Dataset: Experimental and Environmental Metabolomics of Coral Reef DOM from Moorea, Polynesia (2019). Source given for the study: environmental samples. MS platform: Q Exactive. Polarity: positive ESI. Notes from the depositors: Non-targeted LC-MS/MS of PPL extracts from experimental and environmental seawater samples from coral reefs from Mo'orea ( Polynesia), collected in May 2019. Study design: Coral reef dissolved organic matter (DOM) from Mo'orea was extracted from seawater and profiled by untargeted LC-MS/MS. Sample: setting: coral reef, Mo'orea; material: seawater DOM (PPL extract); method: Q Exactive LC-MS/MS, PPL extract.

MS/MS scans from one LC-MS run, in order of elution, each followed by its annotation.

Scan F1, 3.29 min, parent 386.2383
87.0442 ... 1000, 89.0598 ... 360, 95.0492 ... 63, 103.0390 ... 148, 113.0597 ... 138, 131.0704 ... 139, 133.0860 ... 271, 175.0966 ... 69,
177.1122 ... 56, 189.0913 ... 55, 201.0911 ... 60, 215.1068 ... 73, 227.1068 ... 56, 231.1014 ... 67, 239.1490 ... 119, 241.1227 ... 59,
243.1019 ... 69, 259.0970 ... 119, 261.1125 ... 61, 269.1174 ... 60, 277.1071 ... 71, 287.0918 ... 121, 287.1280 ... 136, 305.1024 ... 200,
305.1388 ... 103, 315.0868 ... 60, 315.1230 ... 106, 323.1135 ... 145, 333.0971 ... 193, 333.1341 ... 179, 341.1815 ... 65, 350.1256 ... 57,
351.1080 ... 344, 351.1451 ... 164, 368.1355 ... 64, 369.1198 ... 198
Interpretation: Likely formula C16H32O9 ([M+NH4]+, ion C16H36NO9+).
Peak formulas, by exact mass: 341.1815 = C14H29O9+ loss of C2H7N; 239.1490 = C10H23O6+; 201.0911 = C13H13O2+; 189.0913 = C12H13O2+; 177.1122 = C8H17O4+; 175.0966 = C8H15O4+; 133.0860 = C6H13O3+; 131.0704 = C6H11O3+; 113.0597 = C6H9O2+; 103.0390 = C4H7O3+; 95.0492 = C6H7O+; 89.0598 = C4H9O2+; 87.0442 = C4H7O2+

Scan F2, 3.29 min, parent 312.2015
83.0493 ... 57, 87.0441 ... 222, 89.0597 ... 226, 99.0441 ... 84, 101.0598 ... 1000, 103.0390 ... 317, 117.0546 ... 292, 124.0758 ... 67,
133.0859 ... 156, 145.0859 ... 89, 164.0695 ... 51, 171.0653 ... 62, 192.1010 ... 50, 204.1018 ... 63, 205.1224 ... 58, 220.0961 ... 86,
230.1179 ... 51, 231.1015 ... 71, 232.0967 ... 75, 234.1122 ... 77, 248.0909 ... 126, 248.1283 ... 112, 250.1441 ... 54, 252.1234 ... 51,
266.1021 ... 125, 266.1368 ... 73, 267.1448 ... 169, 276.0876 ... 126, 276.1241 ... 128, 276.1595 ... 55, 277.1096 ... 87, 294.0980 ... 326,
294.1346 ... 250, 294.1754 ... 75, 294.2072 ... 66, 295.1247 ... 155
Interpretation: Likely formula C13H26O7 ([M+NH4]+, ion C13H30NO7+).
Peak formulas, by exact mass: 267.1448 = C11H23O7+ loss of C2H7N; 171.0653 = C8H11O4+; 145.0859 = C7H13O3+; 133.0859 = C6H13O3+; 117.0546 = C5H9O3+; 103.0390 = C4H7O3+; 101.0598 = C5H9O2+; 99.0441 = C5H7O2+; 89.0597 = C4H9O2+; 87.0441 = C4H7O2+; 83.0493 = C5H7O+
Candidates for C13H26O7 [M+NH4]+, with the chance of each: 33% CCOC(=O)CCOCCOCCOCCOCCO; 67% not listed

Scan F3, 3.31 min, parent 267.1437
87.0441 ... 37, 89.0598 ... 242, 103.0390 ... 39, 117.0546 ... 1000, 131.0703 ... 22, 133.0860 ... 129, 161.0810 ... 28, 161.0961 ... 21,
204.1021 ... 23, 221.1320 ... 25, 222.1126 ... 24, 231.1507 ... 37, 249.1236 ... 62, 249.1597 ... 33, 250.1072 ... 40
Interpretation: Likely formula C11H22O7 ([M+H]+, ion C11H23O7+).
Peak formulas, by exact mass: 133.0860 = C6H13O3+; 117.0546 = C5H9O3+; 89.0598 = C4H9O2+

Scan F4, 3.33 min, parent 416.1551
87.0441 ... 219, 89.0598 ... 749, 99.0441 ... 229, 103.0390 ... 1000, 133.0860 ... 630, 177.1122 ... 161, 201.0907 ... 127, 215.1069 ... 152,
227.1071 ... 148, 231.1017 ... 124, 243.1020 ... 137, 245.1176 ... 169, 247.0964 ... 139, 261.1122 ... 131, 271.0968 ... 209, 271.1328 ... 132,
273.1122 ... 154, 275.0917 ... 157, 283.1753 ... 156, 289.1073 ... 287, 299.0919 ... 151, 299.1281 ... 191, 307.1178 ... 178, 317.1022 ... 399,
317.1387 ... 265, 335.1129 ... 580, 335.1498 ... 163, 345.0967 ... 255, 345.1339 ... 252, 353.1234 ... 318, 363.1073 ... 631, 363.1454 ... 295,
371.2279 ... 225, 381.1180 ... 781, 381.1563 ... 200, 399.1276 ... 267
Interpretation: Likely formula C18H22O10 ([M+NH4]+, ion C18H26NO10+).
Peak formulas, by exact mass: 381.1180 = C18H21O9+ loss of H2O + NH3; 363.1073 = C18H19O8+ loss of 2 H2O + NH3; 353.1234 = C17H21O8+ loss of CH5NO2; 345.0967 = C18H17O7+ loss of H9NO3; 335.1129 = C17H19O7+ loss of CH7NO3; 317.1022 = C17H17O6+ loss of CH9NO4; 307.1178 = C16H19O6+; 299.0919 = C17H15O5+; 289.1073 = C16H17O5+; 275.0917 = C15H15O5+; 273.1122 = C16H17O4+; 271.1328 = C17H19O3+; 271.0968 = C16H15O4+; 261.1122 = C15H17O4+; 247.0964 = C14H15O4+; 245.1176 = C15H17O3+; 243.1020 = C15H15O3+; 231.1017 = C14H15O3+; 227.1071 = C15H15O2+; 215.1069 = C14H15O2+; 201.0907 = C13H13O2+; 177.1122 = C8H17O4+; 133.0860 = C6H13O3+; 103.0390 = C4H7O3+; 99.0441 = C5H7O2+; 89.0598 = C4H9O2+; 87.0441 = C4H7O2+

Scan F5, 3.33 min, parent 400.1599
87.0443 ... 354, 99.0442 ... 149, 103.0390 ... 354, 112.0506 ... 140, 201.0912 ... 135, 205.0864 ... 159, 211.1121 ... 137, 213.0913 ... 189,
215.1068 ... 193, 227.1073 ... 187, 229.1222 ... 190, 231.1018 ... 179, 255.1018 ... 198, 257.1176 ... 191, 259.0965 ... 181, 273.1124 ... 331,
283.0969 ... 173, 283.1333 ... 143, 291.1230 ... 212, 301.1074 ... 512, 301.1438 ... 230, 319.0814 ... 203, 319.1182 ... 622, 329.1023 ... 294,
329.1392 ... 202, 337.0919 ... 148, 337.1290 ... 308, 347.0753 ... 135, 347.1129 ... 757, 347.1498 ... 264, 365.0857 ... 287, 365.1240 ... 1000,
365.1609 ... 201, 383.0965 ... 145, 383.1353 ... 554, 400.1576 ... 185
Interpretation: Likely formula C18H22O9 ([M+NH4]+, ion C18H26NO9+).
Peak formulas, by exact mass: 400.1576 = precursor; 365.1240 = C18H21O8+ loss of H2O + NH3; 347.1129 = C18H19O7+ loss of 2 H2O + NH3; 337.1290 = C17H21O7+ loss of CH5NO2; 337.0919 = C16H17O8+ loss of C2H9NO; 329.1023 = C18H17O6+ loss of H9NO3; 319.1182 = C17H19O6+ loss of CH7NO3; 319.0814 = C16H15O7+ loss of C2H11NO2; 301.1074 = C17H17O5+ loss of CH9NO4; 291.1230 = C16H19O5+; 283.0969 = C17H15O4+; 273.1124 = C16H17O4+; 259.0965 = C15H15O4+; 257.1176 = C16H17O3+; 255.1018 = C16H15O3+; 231.1018 = C14H15O3+; 229.1222 = C15H17O2+; 227.1073 = C15H15O2+; 215.1068 = C14H15O2+; 213.0913 = C14H13O2+; 211.1121 = C15H15O+; 205.0864 = C12H13O3+; 201.0912 = C13H13O2+; 103.0390 = C4H7O3+; 99.0442 = C5H7O2+; 87.0443 = C4H7O2+

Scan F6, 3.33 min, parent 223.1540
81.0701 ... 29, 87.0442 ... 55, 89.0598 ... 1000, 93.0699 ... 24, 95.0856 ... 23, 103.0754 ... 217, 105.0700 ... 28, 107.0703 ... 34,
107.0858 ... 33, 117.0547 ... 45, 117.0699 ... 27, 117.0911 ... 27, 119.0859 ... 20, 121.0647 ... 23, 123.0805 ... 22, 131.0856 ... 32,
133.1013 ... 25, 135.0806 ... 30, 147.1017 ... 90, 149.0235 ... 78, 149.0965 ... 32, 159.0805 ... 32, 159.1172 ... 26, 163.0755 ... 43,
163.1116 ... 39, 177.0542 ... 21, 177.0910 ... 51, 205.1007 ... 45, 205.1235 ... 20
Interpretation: Likely formula C10H22O5 ([M+H]+, ion C10H23O5+). Likely class: Organooxygen compounds.
Peak formulas, by exact mass: 147.1017 = C7H15O3+ loss of C3H8O2; 117.0547 = C5H9O3+; 103.0754 = C5H11O2+; 89.0598 = C4H9O2+; 87.0442 = C4H7O2+
Candidates for C10H22O5 [M+H]+, with the chance of each: 16% CC(O)COC(C)COCCOCCO (in silico); 8% 2-[2-[2-(2-hydroxyethoxy)ethoxy]propoxy]propan-1-ol, CC(CO)OCC(C)OCCOCCO; 3% CC(CO)OC(C)COCCOCCO (in silico); 73% not listed

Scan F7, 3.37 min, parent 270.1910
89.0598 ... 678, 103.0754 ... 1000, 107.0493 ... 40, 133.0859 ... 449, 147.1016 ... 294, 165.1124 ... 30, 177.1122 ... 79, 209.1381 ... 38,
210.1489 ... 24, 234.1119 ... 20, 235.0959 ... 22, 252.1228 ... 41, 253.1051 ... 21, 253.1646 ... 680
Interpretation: [M+NH4]+ of C11H24O6: 2,5,8,11,14-Pentaoxahexadecan-16-ol, COCCOCCOCCOCCOCCO.
Peak formulas, by exact mass: 253.1646 = C11H25O6+ loss of NH3; 177.1122 = C8H17O4+ loss of C3H11NO2; 147.1016 = C7H15O3+ (piece *CCOCCOCCOC); 133.0859 = C6H13O3+; 107.0493 = C7H7O+; 103.0754 = C5H11O2+ (piece *CCOCCOC); 89.0598 = C4H9O2+
Candidates for C11H24O6 [M+NH4]+, with the chance of each: 95% 2,5,8,11,14-Pentaoxahexadecan-16-ol, COCCOCCOCCOCCOCCO; 5% not listed

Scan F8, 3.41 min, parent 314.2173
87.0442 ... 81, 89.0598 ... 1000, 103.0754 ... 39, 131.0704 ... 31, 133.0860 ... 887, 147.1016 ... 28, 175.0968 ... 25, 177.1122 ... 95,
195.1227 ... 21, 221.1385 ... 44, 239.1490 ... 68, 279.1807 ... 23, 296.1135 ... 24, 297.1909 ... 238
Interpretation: Likely formula C13H28O7 ([M+NH4]+, ion C13H32NO7+).
Peak formulas, by exact mass: 297.1909 = C13H29O7+ loss of NH3; 239.1490 = C10H23O6+ loss of C3H9NO; 221.1385 = C10H21O5+ loss of C3H11NO2; 133.0860 = C6H13O3+; 89.0598 = C4H9O2+; 87.0442 = C4H7O2+
